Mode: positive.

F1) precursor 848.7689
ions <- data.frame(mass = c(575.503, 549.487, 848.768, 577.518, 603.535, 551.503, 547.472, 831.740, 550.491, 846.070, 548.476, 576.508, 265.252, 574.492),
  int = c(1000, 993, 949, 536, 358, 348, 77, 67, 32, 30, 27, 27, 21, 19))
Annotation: triacylglycerol; TG 50:2; C53H98O6; [M+NH4]+. RT 11.6 min.
Peaks:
848.768 C53H102NO6+ precursor
831.740 C53H99O6+
603.535 C39H71O4+
577.518 C37H69O4+
575.503 C37H67O4+
551.503 C35H67O4+
549.487 C35H65O4+
547.472 C35H63O4+

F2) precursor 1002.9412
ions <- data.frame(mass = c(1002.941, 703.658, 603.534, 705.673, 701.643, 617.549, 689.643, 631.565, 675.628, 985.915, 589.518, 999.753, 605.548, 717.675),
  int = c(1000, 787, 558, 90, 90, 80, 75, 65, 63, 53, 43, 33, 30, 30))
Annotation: [M+NH4]+ of TG 61:2, C64H120O6 (rule-based lipid annotation). Sum composition; the individual chains are not resolved. RT 11.6 min.
Peaks:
1002.941 C64H124NO6+ precursor
985.915 C64H121O6+
705.673 C46H89O4+
703.658 C46H87O4+
701.643 C46H85O4+
689.643 C45H85O4+
675.628 C44H83O4+
631.565 C41H75O4+
617.549 C40H73O4+
603.534 C39H71O4+
589.518 C38H69O4+

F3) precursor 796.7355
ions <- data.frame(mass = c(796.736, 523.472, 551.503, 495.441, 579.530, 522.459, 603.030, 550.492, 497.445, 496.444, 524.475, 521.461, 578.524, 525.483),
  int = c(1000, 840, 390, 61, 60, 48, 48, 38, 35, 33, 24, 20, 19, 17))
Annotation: [M+NH4]+ of TG 46:0, C49H94O6 (rule-based lipid annotation). RT 11.6 min.
Peaks:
796.736 C49H98NO6+ precursor
551.503 C35H67O4+
523.472 C33H63O4+
495.441 C31H59O4+

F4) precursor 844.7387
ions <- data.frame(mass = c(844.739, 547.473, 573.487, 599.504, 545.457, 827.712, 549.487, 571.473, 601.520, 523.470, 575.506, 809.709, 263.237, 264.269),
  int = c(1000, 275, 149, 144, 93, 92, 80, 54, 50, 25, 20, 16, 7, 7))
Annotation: Level 3: TG 50:4 | C53H94O6 | [M+NH4]+. RT 11.6 min.
Peaks:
844.739 C53H98NO6+ precursor
827.712 C53H95O6+
601.520 C39H69O4+
599.504 C39H67O4+
575.506 C37H67O4+
573.487 C37H65O4+
571.473 C37H63O4+
549.487 C35H65O4+
547.473 C35H63O4+
545.457 C35H61O4+
523.470 C33H63O4+

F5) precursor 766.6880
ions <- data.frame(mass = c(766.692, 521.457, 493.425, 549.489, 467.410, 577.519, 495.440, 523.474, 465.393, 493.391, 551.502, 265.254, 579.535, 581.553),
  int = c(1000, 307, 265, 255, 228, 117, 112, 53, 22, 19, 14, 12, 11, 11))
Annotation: Lipid: TG 44:1 (C47H88O6, [M+NH4]+). RT 11.7 min.
Peaks:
766.692 C47H92NO6+ precursor
577.519 C37H69O4+
551.502 C35H67O4+
549.489 C35H65O4+
523.474 C33H63O4+
521.457 C33H61O4+
495.440 C31H59O4+
493.425 C31H57O4+
467.410 C29H55O4+
465.393 C29H53O4+

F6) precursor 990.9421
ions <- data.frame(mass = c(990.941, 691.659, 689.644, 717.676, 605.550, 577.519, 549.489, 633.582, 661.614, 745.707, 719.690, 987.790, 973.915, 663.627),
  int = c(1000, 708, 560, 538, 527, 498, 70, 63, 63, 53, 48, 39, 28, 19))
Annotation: triacylglycerol; TG 60:1; C63H120O6; [M+NH4]+. RT 11.8 min.
Peaks:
990.941 C63H124NO6+ precursor
973.915 C63H121O6+
745.707 C49H93O4+
719.690 C47H91O4+
717.676 C47H89O4+
691.659 C45H87O4+
689.644 C45H85O4+
661.614 C43H81O4+
633.582 C41H77O4+
605.550 C39H73O4+
577.519 C37H69O4+
549.489 C35H65O4+

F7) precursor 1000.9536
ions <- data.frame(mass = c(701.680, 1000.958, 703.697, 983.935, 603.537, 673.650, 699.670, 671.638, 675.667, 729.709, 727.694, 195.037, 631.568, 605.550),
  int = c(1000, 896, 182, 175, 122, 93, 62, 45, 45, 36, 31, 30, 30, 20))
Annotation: Not annotated. RT 12.0 min.

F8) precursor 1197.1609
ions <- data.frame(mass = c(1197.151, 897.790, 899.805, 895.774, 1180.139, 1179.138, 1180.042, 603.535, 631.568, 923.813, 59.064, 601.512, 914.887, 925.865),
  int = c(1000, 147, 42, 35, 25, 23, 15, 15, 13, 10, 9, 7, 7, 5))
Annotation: Unassigned. RT 12.0 min.

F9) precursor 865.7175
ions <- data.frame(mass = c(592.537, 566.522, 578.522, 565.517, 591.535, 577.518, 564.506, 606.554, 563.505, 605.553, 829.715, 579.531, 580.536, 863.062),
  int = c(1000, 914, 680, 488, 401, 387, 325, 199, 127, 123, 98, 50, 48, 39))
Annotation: Unassigned. RT 12.0 min.

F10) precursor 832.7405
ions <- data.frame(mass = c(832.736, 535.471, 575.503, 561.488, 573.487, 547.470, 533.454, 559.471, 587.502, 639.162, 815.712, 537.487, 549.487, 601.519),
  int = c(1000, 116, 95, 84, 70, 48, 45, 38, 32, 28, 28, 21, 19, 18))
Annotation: Level 3: TG 49:3 | C52H94O6 | [M+NH4]+. RT 12.3 min.
Peaks:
832.736 C52H98NO6+ precursor
815.712 C52H95O6+
601.519 C39H69O4+
587.502 C38H67O4+
575.503 C37H67O4+
573.487 C37H65O4+
561.488 C36H65O4+
559.471 C36H63O4+
549.487 C35H65O4+
547.470 C35H63O4+
537.487 C34H65O4+
535.471 C34H63O4+
533.454 C34H61O4+

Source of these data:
Organism: Homo sapiens
Study design: Lipidomics of subcutaneous white adipose tissue biopsies from patients carrying different hormone-sensitive lipase (HSL) variants. The design compares wild type, heterozygous and knockout HSL carriers.
Material: white subcutaneous adipose tissue
Method: QTOF positive mode
Project: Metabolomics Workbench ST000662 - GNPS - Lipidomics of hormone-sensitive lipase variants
Tags: Metabolomics Workbench, ST000662, MS analysis
